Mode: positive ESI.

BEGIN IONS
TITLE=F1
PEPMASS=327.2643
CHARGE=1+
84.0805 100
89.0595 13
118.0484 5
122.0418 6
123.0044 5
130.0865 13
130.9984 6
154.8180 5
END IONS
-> The ion is C18H35N2O3+. RT 7.7 min.
Peaks:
- m/z 130.0865 C6H12NO2+
- m/z 84.0805 C5H10N+

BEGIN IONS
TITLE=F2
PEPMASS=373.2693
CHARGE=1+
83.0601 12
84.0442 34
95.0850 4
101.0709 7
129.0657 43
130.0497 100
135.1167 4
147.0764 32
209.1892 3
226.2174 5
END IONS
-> C19H37N2O5+; most likely C19H36N2O5 as [M+H]+. No structure assigned. Class: Carboxylic acids and derivatives. RT 7.2 min.
Ranked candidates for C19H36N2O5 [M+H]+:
- 3-hydroxytetradecanoyl glutamine, CCCCCCCCCCCC(O)CC(=O)NC(CCC(N)=O)C(=O)O (in silico) 12%
- other 88%
Peaks:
- m/z 147.0764 C5H11N2O3+
- m/z 130.0497 C5H8NO3+
- m/z 129.0657 C5H9N2O2+
- m/z 101.0709 C4H9N2O+
- m/z 95.0850 C7H11+
- m/z 84.0442 C4H6NO+
- m/z 83.0601 C4H7N2+

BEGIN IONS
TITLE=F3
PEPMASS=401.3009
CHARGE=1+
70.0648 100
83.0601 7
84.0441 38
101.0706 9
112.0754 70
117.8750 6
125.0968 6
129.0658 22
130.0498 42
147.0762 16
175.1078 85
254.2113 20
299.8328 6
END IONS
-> Ion C21H41N2O5+; neutral C21H40N2O5, RDBE 3; structure open. RT 7.5 min.
Peaks:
- m/z 254.2113 C15H28NO2+
- m/z 175.1078 C7H15N2O3+
- m/z 147.0762 C5H11N2O3+
- m/z 130.0498 C5H8NO3+
- m/z 129.0658 C5H9N2O2+
- m/z 125.0968 C8H13O+
- m/z 112.0754 C6H10NO+
- m/z 101.0706 C4H9N2O+
- m/z 84.0441 C4H6NO+
- m/z 83.0601 C4H7N2+
- m/z 70.0648 C4H8N+

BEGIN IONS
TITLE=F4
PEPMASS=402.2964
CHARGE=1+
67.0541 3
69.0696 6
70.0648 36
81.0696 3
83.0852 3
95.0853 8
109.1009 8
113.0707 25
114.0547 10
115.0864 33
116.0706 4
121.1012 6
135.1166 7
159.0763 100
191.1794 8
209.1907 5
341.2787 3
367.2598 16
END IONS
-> C20H40N3O5+; most likely C20H39N3O5 as [M+H]+. No structure assigned. Class: Carboxylic acids and derivatives. RT 7.2 min.
Peaks:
- m/z 367.2598 C20H35N2O4+ (loss of H2O + NH3)
- m/z 191.1794 C14H23+
- m/z 159.0763 C6H11N2O3+
- m/z 135.1166 C10H15+
- m/z 121.1012 C9H13+
- m/z 116.0706 C5H10NO2+
- m/z 115.0864 C5H11N2O+
- m/z 114.0547 C5H8NO2+
- m/z 113.0707 C5H9N2O+
- m/z 109.1009 C8H13+
- m/z 95.0853 C7H11+
- m/z 70.0648 C4H8N+
- m/z 69.0696 C5H9+

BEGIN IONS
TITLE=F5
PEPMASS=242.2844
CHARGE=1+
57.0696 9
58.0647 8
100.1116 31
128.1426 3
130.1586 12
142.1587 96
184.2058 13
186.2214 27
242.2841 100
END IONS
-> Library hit: Tetrabutylammonium; C16H36N; [M]+; CCCC[N+](CCCC)(CCCC)CCCC. Belongs to Organic nitrogen compounds > Organonitrogen compounds. RT 7.4 min.
Peaks:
- m/z 242.2841 precursor
- m/z 186.2214 C12H28N+ (loss of C4H8)
- m/z 184.2058 C12H26N+ (loss of C4H10)
- m/z 142.1587 C9H20N+
- m/z 130.1586 C8H20N+
- m/z 128.1426 C8H18N+
- m/z 100.1116 C6H14N+

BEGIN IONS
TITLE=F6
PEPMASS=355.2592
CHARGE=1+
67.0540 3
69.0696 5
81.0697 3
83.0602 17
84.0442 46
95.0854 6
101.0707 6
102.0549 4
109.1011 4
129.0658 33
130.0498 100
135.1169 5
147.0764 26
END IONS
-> C19H35N2O4+; most likely C19H34N2O4 as [M+H]+. No structure assigned. Class: Carboxylic acids and derivatives. RT 7.2 min.
Peaks:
- m/z 147.0764 C5H11N2O3+
- m/z 135.1169 C10H15+
- m/z 130.0498 C5H8NO3+
- m/z 129.0658 C5H9N2O2+
- m/z 109.1011 C8H13+
- m/z 101.0707 C4H9N2O+
- m/z 95.0854 C7H11+
- m/z 84.0442 C4H6NO+
- m/z 83.0602 C4H7N2+
- m/z 69.0696 C5H9+

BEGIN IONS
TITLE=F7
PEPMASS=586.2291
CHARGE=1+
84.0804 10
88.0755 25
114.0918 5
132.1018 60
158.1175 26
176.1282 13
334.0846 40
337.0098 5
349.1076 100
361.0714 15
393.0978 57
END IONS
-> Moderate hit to Pyrromycin, CCC1(O)CC(OC2CC(N(C)C)C(O)C(C)O2)c2c(cc3c(c2O)C(=O)c2c(O)ccc(O)c2C3=O)C1C(=O)OC; C30H35NO11 as [M+H]+. The formula is firmer than the structure. Class: Anthracyclines. RT 7.3 min.
Peaks:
- m/z 349.1076 C21H17O5+
- m/z 176.1282 C8H18NO3+
- m/z 158.1175 C8H16NO2+
- m/z 132.1018 C6H14NO2+
- m/z 114.0918 C6H12NO+
- m/z 88.0755 C4H10NO+
- m/z 84.0804 C5H10N+

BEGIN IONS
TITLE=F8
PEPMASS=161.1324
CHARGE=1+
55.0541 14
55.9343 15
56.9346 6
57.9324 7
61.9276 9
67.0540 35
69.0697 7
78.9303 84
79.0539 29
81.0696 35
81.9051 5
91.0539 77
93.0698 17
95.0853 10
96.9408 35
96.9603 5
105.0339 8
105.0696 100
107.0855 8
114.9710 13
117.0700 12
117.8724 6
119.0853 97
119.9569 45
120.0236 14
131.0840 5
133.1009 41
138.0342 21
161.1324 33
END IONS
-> The ion is C12H17+. RT 6.6 min.
Peaks:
- m/z 161.1324 precursor
- m/z 133.1009 C10H13+ (loss of C2H4)
- m/z 119.0853 C9H11+ (loss of C3H6)
- m/z 117.0700 C9H9+ (loss of C3H8)
- m/z 107.0855 C8H11+ (loss of C4H6)
- m/z 105.0696 C8H9+ (loss of C4H8)
- m/z 95.0853 C7H11+ (loss of C5H6)
- m/z 93.0698 C7H9+ (loss of C5H8)
- m/z 91.0539 C7H7+ (loss of C5H10)
- m/z 81.0696 C6H9+ (loss of C6H8)
- m/z 79.0539 C6H7+ (loss of C6H10)
- m/z 69.0697 C5H9+ (loss of C7H8)
- m/z 67.0540 C5H7+ (loss of C7H10)
- m/z 55.0541 C4H7+

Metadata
Species: Amycolatopsis japonicum
Mass spectrometer: Orbitrap ID-X
Preparation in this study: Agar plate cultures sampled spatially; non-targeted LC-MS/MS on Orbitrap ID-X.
Genotype: EDDS gene deletion mutant
Setting: agar plate
Data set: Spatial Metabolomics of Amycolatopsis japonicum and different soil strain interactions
